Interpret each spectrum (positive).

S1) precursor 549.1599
>60%: 495.1282 [C26H23O10+]	405.0961 [C23H17O7+]	513.1384 [C26H25O11+] | 25-60%: 379.0814	337.0700 [C19H13O6+]	423.1064	469.1130 [C24H21O10+]	496.1328	307.0597 [C18H11O5+]	477.1174 [C26H21O9+]	459.1083 [C26H19O8+]	349.0702	427.1030 [C22H19O9+]	451.1021 [C24H19O9+]
Annotation: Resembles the [M+H]+ spectrum of Isoviolanthin (CC1OC(c2c(O)c(C3OC(CO)C(O)C(O)C3O)c3oc(-c4ccc(O)cc4)cc(=O)c3c2O)C(O)C(O)C1O, m/z 579.1708); the precursor differs by -CH2O. So [M+H]+ of C26H28O13. The scaffold is a hypothesis. RT = 2.6 min

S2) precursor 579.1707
>60%: 313.0703 [C17H13O6+]	337.0703 [C19H13O6+]	283.0598 [C16H11O5+] | 25-60%: 379.0811	433.1126 [C21H21O10+]	367.0808 [C20H15O7+]	405.0964	397.0911 [C21H17O8+]	85.0290 [C4H5O2+]	423.1077 | 5-25%: 325.0701 [C18H13O6+]	525.1390 [C27H25O11+]	338.0743	349.0699
Annotation: Composition C27H31O14+; not identified further. (p = 1.00). RT = 2.4 min

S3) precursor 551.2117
>60%: 161.0597 [C10H9O2+] | 25-60%: 191.0702 [C11H11O3+]	133.0648 [C9H9O+]	193.0859 [C11H13O3+] | 5-25%: 105.0703 [C8H9+]	162.0631	131.0495 [C9H7O+]	163.0761 [C10H11O2+]	103.0556	192.0763
Annotation: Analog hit: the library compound | COc1ccc(C(OC2OC(CO)C(O)C(O)C2O)C(CO)Oc2ccc(C=CCO)cc2OC)cc1O | [M+H-H2O]+ | delta +30.0106 | +CH2O. That gives C27H35O12+. The link is tentative. RT = 2.3 min

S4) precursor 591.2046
>60%: 591.2043 [precursor] | 25-60%: 232.0708 [C11H13NaO4+•] | 5-25%: 299.0544 [C16H11O6+]	341.0658	403.0659 [C17H16NaO10+]	359.0757	329.0718 [C10H17O12+]	413.0869	313.0721 [C17H13O6+]	233.0807 [C13H13O4+]	395.0829 [C14H19O13+]	85.0297	185.0447 [C8H9O5+]	405.0882
Annotation: Likely formula C27H36O13 ([M+Na]+, ion C27H36NaO13+). (p = 0.95). RT = 2.4 min.
Chance of each structure for C27H36O13 [M+Na]+: 13% Citrusin B, COc1cc(C(O)C(CO)Oc2c(OC)cc(C=CCO)cc2OC)ccc1OC1OC(CO)C(O)C(O)C1O; 6% Guaiacylglycerol beta-sinapyl ether 7-O-glucoside, COc1cc(C(OC2OC(CO)C(O)C(O)C2O)C(CO)Oc2c(OC)cc(C=CCO)cc2OC)ccc1O; 81% other

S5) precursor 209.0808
>60%: 149.0597 [C9H9O2+]	121.0650 [C8H9O+] | 25-60%: 106.0416 [C7H6O+•]	177.0572 | 5-25%: 93.0341 [C6H5O+]	181.0857 [C10H13O3+]	91.0547 [C7H7+]	153.0931	125.0600 [C7H9O2+]	93.0704 [C7H9+]	95.0496 [C6H7O+]	209.0837 [precursor]	150.0653	103.0547 [C8H7+]
Annotation: Composition C11H13O4+; not identified further. (p = 1.00). RT = 2.4 min

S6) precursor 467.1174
>60%: 137.0234 [C7H5O3+] | 25-60%: 279.0497 [C13H11O7+] | 5-25%: 179.0339 [C9H7O4+]	219.0323	153.0182 [C7H5O4+]	261.0437	413.0869 [C21H17O9+]	253.0708 [C12H13O6+]	177.0184 [C9H5O4+]	138.0285	280.0583 [C13H12O7+•]	329.0667 [C17H13O7+]	235.0636	431.0981 [C21H19O10+]
Annotation: Likely formula C21H22O12 ([M+H]+, ion C21H23O12+). (p = 0.99). RT = 2.4 min

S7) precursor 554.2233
>60%: 233.0808 [C13H13O4+] | 5-25%: 189.0910 [C12H13O2+]	234.0840	251.0912 [C13H15O5+]	215.0738	187.0754 [C12H11O2+]	174.0675	85.0290 [C4H5O2+] | <5%: 175.0751 [C11H11O2+]
Annotation: Likely formula C26H32O12 ([M+NH4]+, ion C26H36NO12+). (p = 0.99). RT = 2.5 min

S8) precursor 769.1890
>60%: 185.0420 [C6H10NaO5+]	396.0901 [C15H19NNaO10+] | 25-60%: 231.0474 [C7H12NaO7+] | 5-25%: 397.0929	203.0524 [C6H12NaO6+]	380.0945 [C15H19NNaO9+]	296.0613 [C9H14NO10+]	186.0455	411.2080	379.0870	465.0742	232.0510
Annotation: Composition C30H38N2NaO20+; not identified further. (p = 0.97). RT = 2.0 min

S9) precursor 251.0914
>60%: 233.0807 [C13H13O4+] | 25-60%: 189.0909 [C12H13O2+]	174.0675 [C11H10O2+•]	187.0753 [C12H11O2+]	177.0215	215.0699 [C13H11O3+] | 5-25%: 234.0841	175.0750 [C11H11O2+]	129.0701 [C10H9+]	159.0108	190.0944	157.0647 [C11H9O+]	205.0493 [C11H9O4+]	188.0817
Annotation: Likely formula C13H14O5 ([M+H]+, ion C13H15O5+). (p = 0.97). RT = 2.5 min.
Chance of each structure for C13H14O5 [M+H]+: 6% Citrinin, CC1=C2C(=COC(C)C2C)C(=O)C(C(=O)O)=C1O; 4% Clearanol H, C=C1OC(=O)c2c(O)cc(OC)c(CO)c2C1C; 90% other

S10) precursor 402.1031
>60%: 177.0546 [C10H9O3+] | 25-60%: 145.0284 [C9H5O2+] | 5-25%: 224.0552 [C10H10NO5+]	196.0603 [C9H10NO4+]	178.0579
Annotation: Composition C16H20NO11+; not identified further. (p = 0.96). RT = 2.1 min

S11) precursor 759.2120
>60%: 391.0996 [C17H20NaO9+] | 25-60%: 177.0545 [C10H9O3+] | 5-25%: 215.0526 [C7H12NaO6+]	199.0366 [C10H8NaO3+]	392.1028	194.0447	166.0498	212.0554	197.0420 [C7H10NaO5+]	145.0285 [C9H5O2+]	231.0110 [C6H8NaO8+]	163.0388 [C9H7O3+]	373.0891 [C17H18NaO8+]	178.0522
Annotation: Composition C34H40NaO18+; not identified further. (p = 0.97). RT = 1.8 min

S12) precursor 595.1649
>60%: 329.0652 [C17H13O7+]	299.0546 [C16H11O6+] | 25-60%: 353.0652 [C19H13O7+]	449.1071 [C21H21O11+]	85.0289 [C4H5O2+]	431.0965 [C21H19O10+] | 5-25%: 395.0839 [C14H19O13+]	397.0904	330.0685	383.0757 [C20H15O8+]	413.0875 [C21H17O9+]	380.0930	300.0583	325.0700 [C18H13O6+]
Annotation: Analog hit: Neoeriocitrin | CC1OC(OC2C(Oc3cc(O)c4c(c3)OC(c3ccc(O)c(O)c3)CC4=O)OC(CO)C(O)C2O)C(O)C(O)C1O | [M+H-H2O]+ | delta +15.9949 | +O. Ion formula C27H31O15+. Suggests an extra oxygen (hydroxylated or oxidized form). The scaffold is a hypothesis. RT = 2.0 min

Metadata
Organism: Zea mays
Instrument: Q-Exactive
Method: Q-Exactive LC-MS/MS
Health: healthy
Project: 3D-Maize I
